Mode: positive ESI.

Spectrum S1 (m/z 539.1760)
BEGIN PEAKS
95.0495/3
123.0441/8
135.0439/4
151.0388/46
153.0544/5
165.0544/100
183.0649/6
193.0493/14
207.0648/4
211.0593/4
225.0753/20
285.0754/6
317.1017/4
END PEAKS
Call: The ion is C25H31O13+. Likely class: Prenol lipids. Retention time: 5.0 min.

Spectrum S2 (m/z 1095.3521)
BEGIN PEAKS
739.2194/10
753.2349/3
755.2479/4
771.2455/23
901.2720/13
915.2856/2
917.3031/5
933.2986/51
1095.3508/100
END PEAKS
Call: [M+Na]+ of C48H64O27; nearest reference CC=C1C(OC2OC(CO)C(O)C(O)C2O)OC=C(C(=O)OC)C1CC(=O)OCC1OC(OCCc2ccc(O)cc2)C(O)C(O)C1OC(=O)CC1C(C(=O)OC)=COC(OC2OC(CO)C(O)C(O)C2O)C1=CC, or a close isomer. Belongs to Saccharolipids. Retention time: 5.0 min.

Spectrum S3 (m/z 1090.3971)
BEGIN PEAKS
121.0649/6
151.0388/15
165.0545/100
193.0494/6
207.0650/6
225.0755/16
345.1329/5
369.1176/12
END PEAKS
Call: Likely formula C48H64O27 ([M+NH4]+, ion C48H68NO27+). Likely class: Saccharolipids. Retention time: 5.0 min.
Possible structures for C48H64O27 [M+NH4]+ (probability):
Oleonuezhenide, CC=C1C(OC2OC(CO)C(O)C(O)C2O)OC=C(C(=O)OC)C1CC(=O)OCC1OC(OCCc2ccc(O)cc2)C(OC(=O)CC2C(C(=O)OC)=COC(OC3OC(CO)C(O)C(O)C3O)C2=CC)C(O)C1O, p=0.14
CC=C1C(OC2OC(CO)C(O)C(O)C2O)OC=C(C(=O)OC)C1CC(=O)OCC1OC(OCCc2ccc(O)cc2)C(O)C(O)C1OC(=O)CC1C(C(=O)OC)=COC(OC2OC(CO)C(O)C(O)C2O)C1=CC, p=0.10
CC=C1C(OC2OC(CO)C(O)C(O)C2O)OC=C(C(=O)OC)C1CC(=O)Oc1ccc(CCOC2OC(CCC(=O)OC3C(C(=O)OC)=COC(OC4OC(CO)C(O)C(O)C4O)C3=CC)C(O)C(O)C2O)cc1, p=0.06
CC=C1C(OC2OC(CO)C(O)C(O)C2O)OC=C(C(=O)OC)C1CC(=O)OCCc1ccc(OC2OC(COC(=O)CC3C(C(=O)OC)=COC(OC4OC(CO)C(O)C(O)C4O)C3=CC)C(O)C(O)C2O)cc1, p=0.04
CC=C1C(OC2OC(CO)C(O)C(O)C2O)OC=C(C(=O)OC)C1CC(=O)OC1C(O)C(CO)OC(OC2OC=C(C(=O)OC)C(CC(=O)OCC3OC(OCCc4ccc(O)cc4)C(O)C(O)C3O)C2=CC)C1O, p=0.03
other, p=0.63

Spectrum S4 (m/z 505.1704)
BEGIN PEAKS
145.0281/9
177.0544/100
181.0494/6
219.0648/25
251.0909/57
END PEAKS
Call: The ion is C25H29O11+. Retention time: 5.1 min.

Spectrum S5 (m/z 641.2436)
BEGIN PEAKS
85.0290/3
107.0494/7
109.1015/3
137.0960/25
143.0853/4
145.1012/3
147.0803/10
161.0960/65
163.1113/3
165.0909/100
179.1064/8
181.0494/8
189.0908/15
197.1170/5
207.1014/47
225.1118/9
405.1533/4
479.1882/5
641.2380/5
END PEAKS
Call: The ion is C30H41O15+. Retention time: 5.1 min.

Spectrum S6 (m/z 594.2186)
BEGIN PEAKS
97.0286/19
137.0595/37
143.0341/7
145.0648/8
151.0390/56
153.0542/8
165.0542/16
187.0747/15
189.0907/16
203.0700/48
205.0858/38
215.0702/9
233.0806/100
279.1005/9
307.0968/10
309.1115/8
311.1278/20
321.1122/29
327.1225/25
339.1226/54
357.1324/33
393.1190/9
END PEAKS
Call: Level 3: related to the [M+NH4]+ ion of 8-Hydroxypinoresinol-acetat, COc1cc(C2OCC3(OC(C)=O)C(c4ccc(OC5OC(CO)C(O)C(O)C5O)c(OC)c4)OCC23)ccc1O, with -H2 (-2.0157 Da). Formula C28H32O13, [M+NH4]+. Treat the relationship as a lead only. Retention time: 5.1 min.

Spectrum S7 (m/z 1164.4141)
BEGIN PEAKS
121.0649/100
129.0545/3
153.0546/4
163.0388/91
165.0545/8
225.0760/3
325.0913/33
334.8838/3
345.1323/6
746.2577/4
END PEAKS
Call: Unknown. Retention time: 5.2 min.

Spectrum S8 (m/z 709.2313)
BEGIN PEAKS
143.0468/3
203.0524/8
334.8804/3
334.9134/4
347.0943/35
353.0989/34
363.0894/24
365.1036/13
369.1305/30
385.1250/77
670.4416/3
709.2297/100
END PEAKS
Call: Excelside b, CC=C1C(OC2OC(COC3OC(CO)C(O)C(O)C3O)C(O)C(O)C2O)OC=C(C(=O)OC)C1CC(=O)OCCc1ccc(O)cc1 or a close isomer (C31H42O17, [M+Na]+). Likely class: Prenol lipids. Retention time: 5.2 min.
Possible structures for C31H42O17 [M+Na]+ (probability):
Excelside b, CC=C1C(OC2OC(COC3OC(CO)C(O)C(O)C3O)C(O)C(O)C2O)OC=C(C(=O)OC)C1CC(=O)OCCc1ccc(O)cc1, p=0.16
CC=C1C(OC2OC(CO)C(O)C(OC3OC(CO)C(O)C(O)C3O)C2O)OC=C(C(=O)OC)C1CC(=O)OCCc1ccc(O)cc1, p=0.13
other, p=0.71

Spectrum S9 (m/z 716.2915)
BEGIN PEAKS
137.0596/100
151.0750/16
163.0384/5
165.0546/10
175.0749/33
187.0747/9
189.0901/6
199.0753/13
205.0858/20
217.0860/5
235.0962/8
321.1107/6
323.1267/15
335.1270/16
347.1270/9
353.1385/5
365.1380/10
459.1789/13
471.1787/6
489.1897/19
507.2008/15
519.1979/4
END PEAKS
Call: Likely formula C36H42O14 ([M+NH4]+, ion C36H46NO14+). Retention time: 5.2 min.

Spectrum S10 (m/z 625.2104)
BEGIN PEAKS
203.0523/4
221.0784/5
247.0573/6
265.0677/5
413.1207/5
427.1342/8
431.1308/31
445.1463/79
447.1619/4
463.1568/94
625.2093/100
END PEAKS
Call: Likely formula C27H38O15 ([M+Na]+, ion C27H38NaO15+). Retention time: 5.3 min.
Possible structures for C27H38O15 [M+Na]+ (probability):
CC=C1C(OC2OC(CO)C(O)C(O)C2O)OC=C(C(=O)OC)C1CC(=O)OCC(C(=O)O)C1CCC(C)C1C(=O)O, p=0.32
other, p=0.68

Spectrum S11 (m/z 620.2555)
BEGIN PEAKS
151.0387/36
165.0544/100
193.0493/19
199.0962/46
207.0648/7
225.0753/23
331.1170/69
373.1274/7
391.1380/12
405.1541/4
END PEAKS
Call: Likely formula C27H38O15 ([M+NH4]+, ion C27H42NO15+). Likely class: Prenol lipids. Retention time: 5.3 min.
Possible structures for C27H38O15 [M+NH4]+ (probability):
CC=C1C(OC2OC(CO)C(O)C(O)C2O)OC=C(C(=O)OC)C1CC(=O)OCC(C(=O)O)C1CCC(C)C1C(=O)O, p=0.38
other, p=0.62

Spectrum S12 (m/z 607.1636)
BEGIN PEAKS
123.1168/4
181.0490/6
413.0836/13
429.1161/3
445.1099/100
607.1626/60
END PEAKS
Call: Likely formula C26H32O15 ([M+Na]+, ion C26H32NaO15+). Retention time: 5.3 min.
Possible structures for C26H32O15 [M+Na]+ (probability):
COC(=O)C1=COC(OC2OC(CO)C(O)C(O)C2O)C2C(CO)C(O)C(OC(=O)C=Cc3ccc(O)c(O)c3)C12, p=0.06
COC(=O)C1=COC(OC2OC(OC)C(O)C(O)C2O)C2C(CO)C(O)C(OC(=O)C=Cc3ccc(O)c(O)c3)C12, p=0.05
other, p=0.89

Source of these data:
Organism or sample type: Fraxinus pennsylvanica
Mass spectrometer: Orbitrap Fusion
Material: stem
Setting: botanical garden, adult live plants
Study: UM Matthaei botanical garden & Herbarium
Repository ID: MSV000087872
